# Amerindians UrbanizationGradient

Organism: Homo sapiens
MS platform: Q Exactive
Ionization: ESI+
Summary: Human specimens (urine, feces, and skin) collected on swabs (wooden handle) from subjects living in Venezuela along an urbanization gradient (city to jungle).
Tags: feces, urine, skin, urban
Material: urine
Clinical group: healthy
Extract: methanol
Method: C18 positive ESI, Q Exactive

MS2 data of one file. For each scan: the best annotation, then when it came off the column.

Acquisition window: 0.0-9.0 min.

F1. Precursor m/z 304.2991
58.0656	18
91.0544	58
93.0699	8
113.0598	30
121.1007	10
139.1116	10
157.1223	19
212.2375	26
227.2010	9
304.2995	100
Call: Composition C21H38N+; not identified further. Class: Benzene and substituted derivatives. Observed at 5.2 min.

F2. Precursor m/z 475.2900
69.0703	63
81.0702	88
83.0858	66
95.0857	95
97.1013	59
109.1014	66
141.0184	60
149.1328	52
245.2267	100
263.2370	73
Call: Composition C24H43O9+; not identified further. Observed at 4.4 min.

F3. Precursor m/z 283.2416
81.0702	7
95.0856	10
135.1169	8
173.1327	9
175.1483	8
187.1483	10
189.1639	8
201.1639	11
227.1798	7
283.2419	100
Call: Composition C21H31+; not identified further. Observed at 4.3 min.
Possible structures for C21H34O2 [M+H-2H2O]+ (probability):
  0.13 C=CC1CCC2C3C(O)CC4CC(O)CCC4(C)C3CCC12C
  0.09 C=CC1CCC2C3CCC4CC(O)CCC4(C)C3CC(O)C12C
  0.78 none of these

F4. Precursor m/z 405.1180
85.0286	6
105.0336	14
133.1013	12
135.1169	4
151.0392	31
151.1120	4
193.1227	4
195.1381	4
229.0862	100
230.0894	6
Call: C20H21O9+; most likely C20H20O9 as [M+H]+. No structure assigned. Observed at 3.2 min.
Possible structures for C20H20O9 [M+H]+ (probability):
  0.20 COc1ccc(C(=O)c2ccccc2)c(OC2OC(C(=O)O)C(O)C(O)C2O)c1 (in silico)
  0.80 none of these

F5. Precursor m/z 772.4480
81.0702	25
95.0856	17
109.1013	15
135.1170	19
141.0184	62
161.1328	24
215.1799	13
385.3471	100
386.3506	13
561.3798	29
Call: C39H66NO14+; most likely C39H62O14 as [M+NH4]+. No structure assigned. Class: Steroids and steroid derivatives. Observed at 4.4 min.

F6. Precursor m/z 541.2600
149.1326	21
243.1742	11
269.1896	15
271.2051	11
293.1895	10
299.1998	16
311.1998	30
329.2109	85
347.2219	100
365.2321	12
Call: Main product ions: 347.2219 C21H31O4+, 329.2109 C21H29O3+. C27H41O11+; most likely C27H40O11 as [M+H]+. No structure assigned. Class: Steroids and steroid derivatives. Observed at 3.2 min.
Possible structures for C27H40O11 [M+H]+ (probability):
  0.39 CC12CCC(OC3OC(C(=O)O)C(O)C(O)C3O)CC1CCC1C2C(=O)CC2(C)C1CCC2(O)C(=O)CO
  0.25 CC12CCC(O)CC1CCC1C2C(=O)CC2(C)C1CCC2(O)C(=O)COC1OC(C(=O)O)C(O)C(O)C1O
  0.36 none of these

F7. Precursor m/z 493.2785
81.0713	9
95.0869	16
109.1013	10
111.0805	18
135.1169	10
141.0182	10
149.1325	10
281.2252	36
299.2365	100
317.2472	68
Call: Fragments: 317.2472 C21H33O2+, 299.2365 C21H31O+, 281.2252 C21H29+, 141.0182 C6H5O4+, 135.1169 C10H15+, 111.0805 C7H11O+. C27H41O8+; most likely C27H40O8 as [M+H]+. No structure assigned. Class: Steroids and steroid derivatives. Observed at 4.1 min.

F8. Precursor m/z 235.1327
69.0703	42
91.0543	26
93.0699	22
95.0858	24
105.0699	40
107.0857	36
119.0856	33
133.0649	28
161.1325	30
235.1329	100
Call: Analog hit: 8a-methyl-3,5-dimethylidene-dodecahydronaphtho[2,3-b]furan-2-one | C=C1C(=O)OC2CC3(C)CCCC(=C)C3CC12 | [M+H]+ | delta +1.9793 | +O -CH2. Likely C14H18O3, observed as [M+H]+. Treat the relationship as a lead only. Observed at 5.1 min.

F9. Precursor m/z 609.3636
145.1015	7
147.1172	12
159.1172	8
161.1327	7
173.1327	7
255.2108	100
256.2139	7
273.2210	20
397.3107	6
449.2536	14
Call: Main product ions: 449.2536 C25H37O7+, 273.2210 C19H29O+, 255.2108 C19H27+, 147.1172 C11H15+. C33H53O10+; most likely C33H52O10 as [M+H]+. No structure assigned. Class: Steroids and steroid derivatives. Observed at 4.8 min.

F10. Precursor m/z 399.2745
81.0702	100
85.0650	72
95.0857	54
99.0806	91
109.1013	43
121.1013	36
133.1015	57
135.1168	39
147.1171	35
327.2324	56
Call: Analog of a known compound (CC1CCC2(CO)C(C(=O)O)=CCCC2C1(C)CCC(CO)CCO); mass difference +44.0262, +C2H4O. That gives C22H38O6 ([M+H]+). The scaffold is a hypothesis. Observed at 4.3 min.

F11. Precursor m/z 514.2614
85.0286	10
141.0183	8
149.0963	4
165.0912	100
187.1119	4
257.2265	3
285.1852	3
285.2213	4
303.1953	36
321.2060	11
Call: Fragment formulas: 321.2060 C19H29O4+, 303.1953 C19H27O3+, 285.2213 C20H29O+, 165.0912 C10H13O2+, 141.0183 C6H5O4+, 85.0286 C4H5O2+. C25H40NO10+; most likely C25H36O10 as [M+NH4]+. No structure assigned. Class: Organooxygen compounds. Observed at 3.8 min.
Possible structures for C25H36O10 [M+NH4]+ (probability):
  0.32 alpha-CMBHC glucuronide, Cc1c(C)c2c(c(C)c1OC1OC(C(=O)O)C(O)C(O)C1O)CCC(C)(CCCC(C)C(=O)O)O2
  0.04 Cc1c(C)c2c(c(C)c1O)CCC(C)(CCCC(C)C(=O)OC1OC(C(=O)O)C(O)C(O)C1O)O2 (in silico)
  0.64 none of these

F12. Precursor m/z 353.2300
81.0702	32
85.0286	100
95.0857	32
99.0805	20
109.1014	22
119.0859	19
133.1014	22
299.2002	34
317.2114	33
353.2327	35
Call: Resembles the [M+H-H2O]+ spectrum of a known compound (CC1CCC2(CO)C(C(=O)O)=CCCC2C1(C)CCC(CO)CCO, m/z 337.2373); the precursor differs by +O. That gives C20H33O5+. Treat the relationship as a lead only. Observed at 4.3 min.

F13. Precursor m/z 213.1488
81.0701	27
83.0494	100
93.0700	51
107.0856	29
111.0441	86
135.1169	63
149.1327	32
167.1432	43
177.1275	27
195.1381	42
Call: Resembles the [M+H-H2O]+ spectrum of 12-Hydroxy lauric acid (O=C(O)CCCCCCCCCCCO, m/z 199.1693); the precursor differs by +O -H2. That gives C12H21O3+. Treat the relationship as a lead only. Observed at 3.2 min.

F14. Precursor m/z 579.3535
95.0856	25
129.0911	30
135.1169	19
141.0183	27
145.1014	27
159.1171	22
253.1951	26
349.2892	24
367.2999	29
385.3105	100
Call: Assigned ions: 385.3105 C26H41O2+, 367.2999 C26H39O+, 129.0911 C7H13O2+. Composition C32H51O9+; not identified further. Class: Steroids and steroid derivatives. Observed at 3.8 min.

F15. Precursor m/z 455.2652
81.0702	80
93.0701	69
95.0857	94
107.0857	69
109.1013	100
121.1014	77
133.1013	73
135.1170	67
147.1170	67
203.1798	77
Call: Fragment formulas: 109.1013 C8H13+, 95.0857 C7H11+, 81.0702 C6H9+. Composition C24H39O8+; not identified further. Observed at 4.2 min.

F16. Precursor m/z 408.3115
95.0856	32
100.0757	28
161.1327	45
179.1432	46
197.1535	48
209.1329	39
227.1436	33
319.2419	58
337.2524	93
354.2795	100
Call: Composition C24H42NO4+; not identified further. Class: Steroids and steroid derivatives. Observed at 3.5 min.

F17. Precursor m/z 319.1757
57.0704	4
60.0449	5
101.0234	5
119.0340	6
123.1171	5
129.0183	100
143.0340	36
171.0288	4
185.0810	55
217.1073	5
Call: C15H27O7+; most likely C15H26O7 as [M+H]+. No structure assigned. Class: Carboxylic acids and derivatives. Observed at 4.9 min.
Possible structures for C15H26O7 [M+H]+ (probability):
  0.12 CCCCOC(=O)CC(O)(CC(=O)OCCCC)C(=O)OC (in silico)
  0.07 CCCCOC(=O)CC(O)(CC(=O)OC)C(=O)OCCCC (in silico)
  0.03 CCCCOC(CC(=O)OC)(CC(=O)OCCC)C(=O)OC
  0.78 none of these

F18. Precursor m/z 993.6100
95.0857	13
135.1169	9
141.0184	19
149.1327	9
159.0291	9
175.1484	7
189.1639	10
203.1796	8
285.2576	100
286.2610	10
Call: Fragment formulas: 285.2576 C21H33+, 141.0184 C6H5O4+. Composition C54H89O16+; not identified further. Class: Steroids and steroid derivatives. Observed at 4.2 min.
Possible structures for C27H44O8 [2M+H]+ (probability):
  0.30 Pregnanediol glucuronide, CC(O)C1CCC2C3CCC4CC(OC5OC(C(=O)O)C(O)C(O)C5O)CCC4(C)C3CCC12C
  0.70 none of these

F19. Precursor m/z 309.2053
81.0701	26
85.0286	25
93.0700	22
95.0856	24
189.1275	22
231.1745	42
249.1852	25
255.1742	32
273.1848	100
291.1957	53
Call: Main product ions: 291.1957 C18H27O3+, 273.1848 C18H25O2+, 231.1745 C16H23O+. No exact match. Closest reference: 4-acetyloxy-8-(3-oxo-2-pent-2-enylcyclopenten-1-yl)octanoic acid, CCC=CCC1=C(CCCCC(CCC(=O)O)OC(C)=O)CCC1=O ([M+H]+ 351.2166), shifted by -42.0106 (-C2H2O). Ion C18H29O4+, neutral C18H28O4. The link is tentative. Observed at 3.9 min.

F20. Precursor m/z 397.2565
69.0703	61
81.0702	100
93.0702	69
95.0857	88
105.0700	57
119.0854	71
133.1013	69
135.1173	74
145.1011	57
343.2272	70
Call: Level 3: related to the [M+H]+ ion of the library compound, CC1CCC2(CO)C(C(=O)O)=CCCC2C1(C)CCC(CO)CCO, with +C2H2O (+42.0106 Da). Formula C22H36O6, [M+H]+. Treat the relationship as a lead only. Observed at 4.5 min.

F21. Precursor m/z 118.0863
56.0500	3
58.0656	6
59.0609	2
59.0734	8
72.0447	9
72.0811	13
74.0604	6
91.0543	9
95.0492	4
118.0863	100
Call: Composition C5H12NO2+; not identified further. Observed at 9.0 min.

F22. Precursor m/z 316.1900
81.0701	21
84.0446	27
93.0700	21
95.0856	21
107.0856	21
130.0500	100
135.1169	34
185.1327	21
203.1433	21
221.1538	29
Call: Best formula C19H25NO3 as [M+H]+; not identified further. Observed at 3.3 min.

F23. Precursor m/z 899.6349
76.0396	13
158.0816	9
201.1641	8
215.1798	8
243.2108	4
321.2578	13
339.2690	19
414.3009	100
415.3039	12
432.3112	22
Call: Composition C52H87N2O10+; not identified further. Class: Steroids and steroid derivatives. Observed at 4.1 min.
Possible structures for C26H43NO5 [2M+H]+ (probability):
  0.30 Glycoursodeoxycholic acid, CC(CCC(=O)NCC(=O)O)C1CCC2C3C(O)CC4CC(O)CCC4(C)C3CCC12C
  0.06 glycodeoxycholic acid, CC(CCC(=O)NCC(=O)O)C1CCC2C3CCC4CC(O)CCC4(C)C3CC(O)C12C
  0.05 Glycohyodeoxycholic acid, CC(CCC(=O)NCC(=O)O)C1CCC2C3CC(O)C4CC(O)CCC4(C)C3CCC12C
  0.59 none of these

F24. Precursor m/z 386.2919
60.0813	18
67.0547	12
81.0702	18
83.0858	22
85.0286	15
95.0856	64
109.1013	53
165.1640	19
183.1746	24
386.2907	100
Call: Composition C21H40NO5+; not identified further. Observed at 4.5 min.

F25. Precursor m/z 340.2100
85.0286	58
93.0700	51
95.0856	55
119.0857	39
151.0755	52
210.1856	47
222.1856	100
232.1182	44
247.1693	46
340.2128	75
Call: Level 3: CAR 11:3;O | C18H29NO5 | [M+H]+. Observed at 3.1 min.
